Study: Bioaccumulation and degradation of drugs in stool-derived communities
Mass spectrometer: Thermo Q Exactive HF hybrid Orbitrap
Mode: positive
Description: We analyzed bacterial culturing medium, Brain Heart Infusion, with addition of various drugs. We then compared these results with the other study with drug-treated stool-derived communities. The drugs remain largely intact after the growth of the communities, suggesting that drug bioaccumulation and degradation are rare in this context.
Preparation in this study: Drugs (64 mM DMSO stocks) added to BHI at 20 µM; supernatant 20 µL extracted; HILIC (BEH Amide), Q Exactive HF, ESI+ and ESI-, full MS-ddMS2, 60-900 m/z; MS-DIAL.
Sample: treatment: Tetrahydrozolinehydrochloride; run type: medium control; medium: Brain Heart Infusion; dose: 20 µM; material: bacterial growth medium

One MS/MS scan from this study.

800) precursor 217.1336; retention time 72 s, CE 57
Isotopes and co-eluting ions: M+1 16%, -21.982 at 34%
199.1232 100 C13H15N2+ (H2O lost)
217.1337 58 C13H17N2O+ precursor
171.0917 33 C11H11N2+ (C2H6O lost)
71.0609 16 C3H7N2+ (C10H10O lost)
129.0701 10 C10H9+ (C3H8N2O lost)
91.0547 7 C7H7+ (C6H10N2O lost)
128.0622 6
144.0811 5 C10H10N+ (C3H7NO lost)
184.0993 4
147.0805 3
183.0920 3
103.0548 2
81.0342 2
Annotation?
Ion C13H17N2O+, likely [M+H]+ of C13H16N2O; structure open. (p = 0.97).
Candidates for C13H16N2O [M+H]+, with the chance of each: OC1(C2=NCCN2)CCCc2ccccc21 (in silico), p=0.15; something else, p=0.85
